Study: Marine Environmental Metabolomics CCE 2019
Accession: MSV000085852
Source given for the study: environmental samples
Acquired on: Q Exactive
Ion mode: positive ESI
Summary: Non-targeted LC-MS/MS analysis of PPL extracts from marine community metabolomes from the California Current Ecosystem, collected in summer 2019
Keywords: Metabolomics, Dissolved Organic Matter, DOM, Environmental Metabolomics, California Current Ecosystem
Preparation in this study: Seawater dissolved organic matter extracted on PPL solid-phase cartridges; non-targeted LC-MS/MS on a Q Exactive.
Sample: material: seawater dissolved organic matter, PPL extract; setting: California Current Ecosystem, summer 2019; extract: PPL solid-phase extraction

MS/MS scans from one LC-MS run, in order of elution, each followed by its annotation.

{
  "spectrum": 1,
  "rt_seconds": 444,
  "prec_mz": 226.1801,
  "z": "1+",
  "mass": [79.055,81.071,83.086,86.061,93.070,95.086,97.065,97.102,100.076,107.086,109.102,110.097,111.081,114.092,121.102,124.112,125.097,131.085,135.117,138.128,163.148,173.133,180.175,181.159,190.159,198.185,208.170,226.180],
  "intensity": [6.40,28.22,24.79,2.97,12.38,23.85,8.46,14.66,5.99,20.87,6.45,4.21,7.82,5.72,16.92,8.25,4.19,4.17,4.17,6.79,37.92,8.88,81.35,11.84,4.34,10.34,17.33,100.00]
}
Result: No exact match. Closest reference: Brassylic acid, O=C(O)CCCCCCCCCCCC(=O)O ([M+H-H2O]+ 227.1642), shifted by -0.9840 (+HN -O). Ion formula C13H24NO2+. Probably O replaced by NH (such as acid to amide); the site is not known. The formula is firmer than the structure.

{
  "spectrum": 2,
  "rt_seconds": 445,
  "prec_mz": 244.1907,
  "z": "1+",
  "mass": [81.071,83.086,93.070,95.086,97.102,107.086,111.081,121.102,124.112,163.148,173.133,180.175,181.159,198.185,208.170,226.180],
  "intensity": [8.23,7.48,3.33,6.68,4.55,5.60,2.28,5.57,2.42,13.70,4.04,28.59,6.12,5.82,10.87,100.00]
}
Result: C13H26NO3+; most likely C13H25NO3 as [M+H]+. No structure assigned. Class: Fatty Acyls.
Possible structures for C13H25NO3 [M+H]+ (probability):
  13-amino-13-oxotridecanoic acid, NC(=O)CCCCCCCCCCCC(=O)O (in silico) 0.21
  none of these 0.79

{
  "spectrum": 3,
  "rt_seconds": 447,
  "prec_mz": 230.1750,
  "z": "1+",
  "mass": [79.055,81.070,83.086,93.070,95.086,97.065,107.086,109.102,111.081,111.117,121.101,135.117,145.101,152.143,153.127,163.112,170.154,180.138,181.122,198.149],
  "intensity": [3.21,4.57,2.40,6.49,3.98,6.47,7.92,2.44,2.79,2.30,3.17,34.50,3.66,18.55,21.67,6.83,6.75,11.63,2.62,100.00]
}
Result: C12H24NO3+; most likely C12H23NO3 as [M+H]+. No structure assigned. Class: Fatty Acyls.

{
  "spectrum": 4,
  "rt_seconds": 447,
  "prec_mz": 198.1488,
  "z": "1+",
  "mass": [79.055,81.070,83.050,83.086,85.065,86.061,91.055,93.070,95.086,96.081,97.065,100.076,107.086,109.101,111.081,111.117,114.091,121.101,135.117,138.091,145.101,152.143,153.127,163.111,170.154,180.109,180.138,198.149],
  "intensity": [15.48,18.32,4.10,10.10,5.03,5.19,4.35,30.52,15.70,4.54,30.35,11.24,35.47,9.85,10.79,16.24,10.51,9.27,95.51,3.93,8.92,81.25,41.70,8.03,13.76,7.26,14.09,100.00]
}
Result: Ion formula C11H20NO2+; adduct and structure open.

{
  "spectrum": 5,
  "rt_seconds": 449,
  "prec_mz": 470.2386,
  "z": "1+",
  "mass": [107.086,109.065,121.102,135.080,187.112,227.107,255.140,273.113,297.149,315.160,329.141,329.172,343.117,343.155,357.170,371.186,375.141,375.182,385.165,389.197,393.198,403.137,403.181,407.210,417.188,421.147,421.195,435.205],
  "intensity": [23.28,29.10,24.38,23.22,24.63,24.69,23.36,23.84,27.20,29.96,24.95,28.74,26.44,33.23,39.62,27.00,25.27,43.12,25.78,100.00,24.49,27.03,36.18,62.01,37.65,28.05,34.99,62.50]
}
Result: Peaks explained: 389.197 C22H29O6+, 375.182 C21H27O6+, 357.170 C21H25O5+. C23H36NO9+; most likely C23H32O9 as [M+NH4]+. No structure assigned.

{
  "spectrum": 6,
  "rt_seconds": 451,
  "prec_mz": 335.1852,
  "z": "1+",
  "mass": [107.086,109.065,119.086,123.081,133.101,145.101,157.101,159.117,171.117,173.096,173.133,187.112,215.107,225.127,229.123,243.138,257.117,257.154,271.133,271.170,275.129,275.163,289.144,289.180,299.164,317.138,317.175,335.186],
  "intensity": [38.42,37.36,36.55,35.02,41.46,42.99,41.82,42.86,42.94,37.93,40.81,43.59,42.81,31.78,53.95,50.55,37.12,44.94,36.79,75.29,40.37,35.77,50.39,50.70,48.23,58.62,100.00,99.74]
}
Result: Ion formula C19H27O5+; adduct and structure open.

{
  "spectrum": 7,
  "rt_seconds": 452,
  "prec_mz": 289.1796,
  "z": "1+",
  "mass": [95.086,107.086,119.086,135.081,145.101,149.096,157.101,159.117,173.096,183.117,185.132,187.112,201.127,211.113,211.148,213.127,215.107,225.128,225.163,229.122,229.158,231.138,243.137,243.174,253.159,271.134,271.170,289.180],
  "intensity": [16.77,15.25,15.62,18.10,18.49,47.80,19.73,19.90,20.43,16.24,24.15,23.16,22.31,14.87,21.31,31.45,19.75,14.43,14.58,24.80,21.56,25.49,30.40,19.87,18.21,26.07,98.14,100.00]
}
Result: Ion formula C18H25O3+; adduct and structure open.

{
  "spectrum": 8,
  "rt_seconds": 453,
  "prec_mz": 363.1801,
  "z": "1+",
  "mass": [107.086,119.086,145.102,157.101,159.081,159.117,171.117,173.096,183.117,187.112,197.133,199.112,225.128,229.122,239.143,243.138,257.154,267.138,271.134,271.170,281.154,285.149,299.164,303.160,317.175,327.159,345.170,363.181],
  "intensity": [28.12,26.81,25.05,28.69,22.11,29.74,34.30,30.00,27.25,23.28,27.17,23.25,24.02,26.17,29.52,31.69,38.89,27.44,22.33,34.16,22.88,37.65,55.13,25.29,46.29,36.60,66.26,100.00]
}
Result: Ion formula C20H27O6+; adduct and structure open.
